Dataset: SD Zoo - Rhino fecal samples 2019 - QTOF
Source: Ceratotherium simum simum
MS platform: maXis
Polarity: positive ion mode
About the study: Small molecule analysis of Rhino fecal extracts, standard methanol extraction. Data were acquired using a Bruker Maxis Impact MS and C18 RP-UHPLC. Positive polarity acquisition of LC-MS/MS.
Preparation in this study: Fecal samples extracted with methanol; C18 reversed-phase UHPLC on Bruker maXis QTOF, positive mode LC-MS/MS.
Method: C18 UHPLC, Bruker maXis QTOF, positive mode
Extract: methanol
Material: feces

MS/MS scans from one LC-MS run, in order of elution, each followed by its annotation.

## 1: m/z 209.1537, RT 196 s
x:79.0533, rel:30, ion:C6H7+
x:81.0692, rel:24, ion:C6H9+
x:91.0531, rel:46, ion:C7H7+
x:93.0695, rel:45, ion:C7H9+
x:95.0858, rel:13, ion:C7H11+
x:105.0690, rel:22, ion:C8H9+
x:107.0848, rel:100, ion:C8H11+
x:108.0888, rel:12
x:109.1002, rel:14, ion:C8H13+
x:111.0800, rel:15, ion:C7H11O+ (loss of C6H10O)
x:119.0843, rel:8, ion:C9H11+ (loss of C4H10O2)
x:121.1013, rel:52, ion:C9H13+ (loss of C4H8O2)
x:125.0946, rel:6, ion:C8H13O+ (loss of C5H8O)
x:131.0847, rel:5, ion:C10H11+ (loss of C3H10O2)
x:133.1008, rel:5, ion:C10H13+ (loss of C3H8O2)
x:135.1171, rel:7, ion:C10H15+ (loss of C3H6O2)
x:139.0735, rel:9, ion:C8H11O2+ (loss of C5H10)
x:163.1474, rel:18, ion:C12H19+ (loss of CH2O2)
Result: Ion formula C13H21O2+; adduct and structure open.

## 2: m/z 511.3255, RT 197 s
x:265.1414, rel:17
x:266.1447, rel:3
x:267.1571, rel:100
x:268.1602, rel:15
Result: Ion formula C26H48NaO8+; adduct and structure open.

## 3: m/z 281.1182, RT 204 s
x:107.0483, rel:100, ion:C7H7O+
x:157.0647, rel:78, ion:C11H9O+
x:158.0711, rel:36
x:169.0660, rel:37
x:194.0743, rel:23
x:202.0782, rel:32
x:210.0668, rel:25
x:211.0754, rel:41, ion:C14H11O2+ (loss of C4H6O)
x:215.0848, rel:27, ion:C17H11+ (loss of CH6O3)
x:218.0731, rel:40
x:219.0811, rel:27, ion:C16H11O+ (loss of C2H6O2)
x:220.0889, rel:32
x:231.0809, rel:31, ion:C17H11O+ (loss of CH6O2)
x:236.0830, rel:56
x:237.0874, rel:23
x:245.0959, rel:43, ion:C18H13O+ (loss of 2 H2O)
x:247.0769, rel:55
x:248.0842, rel:74
Result: Ion formula C18H17O3+; adduct and structure open.

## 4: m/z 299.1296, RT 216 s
x:105.0695, rel:18, ion:C8H9+
x:107.0494, rel:87, ion:C7H7O+
x:108.0515, rel:12
x:133.0645, rel:100, ion:C9H9O+
x:137.0596, rel:9, ion:C8H9O2+
x:145.0640, rel:72, ion:C10H9O+
x:146.0695, rel:12
x:159.0813, rel:27
x:161.0605, rel:82
x:162.0647, rel:9
x:179.0706, rel:61, ion:C10H11O3+
x:180.0746, rel:9
x:187.0746, rel:16, ion:C12H11O2+
x:221.0985, rel:13
x:239.1068, rel:31, ion:C16H15O2+ (loss of C2H4O2)
x:245.0717, rel:9
x:263.1073, rel:43, ion:C18H15O2+ (loss of 2 H2O)
x:281.1198, rel:21
Result: Ion formula C18H19O4+; adduct and structure open.

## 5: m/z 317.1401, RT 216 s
x:105.0703, rel:13, ion:C8H9+
x:107.0488, rel:78, ion:C7H7O+
x:133.0649, rel:100, ion:C9H9O+
x:134.0693, rel:7
x:145.0648, rel:62, ion:C10H9O+
x:146.0685, rel:6
x:159.0806, rel:12, ion:C11H11O+
x:161.0605, rel:57
x:162.0621, rel:7
x:179.0711, rel:33
x:187.0756, rel:25, ion:C12H11O2+
x:188.0805, rel:7
x:221.0978, rel:7
x:225.0905, rel:8, ion:C15H13O2+ (loss of C3H8O3)
x:239.1077, rel:26
x:263.1080, rel:23
x:271.0952, rel:7, ion:C16H15O4+ (loss of C2H6O)
x:281.1180, rel:18, ion:C18H17O3+ (loss of 2 H2O)
Result: Likely formula C18H20O5 ([M+H]+, ion C18H21O5+).

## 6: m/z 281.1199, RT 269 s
x:105.0697, rel:24, ion:C8H9+
x:107.0497, rel:8, ion:C7H7O+
x:121.0638, rel:4
x:133.0652, rel:100, ion:C9H9O+
x:134.0681, rel:11
x:145.0635, rel:3
x:149.0606, rel:6
x:169.0668, rel:3
x:207.0830, rel:6
x:215.0866, rel:3
x:217.1037, rel:6
x:218.1055, rel:3
x:219.0785, rel:3
x:220.0902, rel:3
x:233.0979, rel:5
x:245.1012, rel:9
x:248.0855, rel:7
x:263.1097, rel:13
Result: Ion formula C18H17O3+; adduct and structure open.
Chance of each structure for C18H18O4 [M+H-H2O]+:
  0.26 Enterolactone, O=C1OCC(Cc2cccc(O)c2)C1Cc1cccc(O)c1
  0.74 none of these

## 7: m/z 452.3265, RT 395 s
x:89.0601, rel:45, ion:C4H9O2+
x:107.0713, rel:8
x:111.0430, rel:17, ion:C6H7O2+
x:145.1245, rel:31
x:155.0702, rel:100, ion:C8H11O3+
x:157.0866, rel:20
x:163.1348, rel:62
x:164.1366, rel:9
x:173.0810, rel:19, ion:C8H13O4+
x:181.0840, rel:9, ion:C10H13O3+
x:205.0872, rel:8
x:209.0791, rel:12, ion:C11H13O4+
x:217.1072, rel:16, ion:C10H17O5+
x:229.1490, rel:9
x:261.1356, rel:14
x:313.1617, rel:8
x:317.1955, rel:21
x:450.2957, rel:10
Result: Ion formula C22H46NO8+; adduct and structure open.
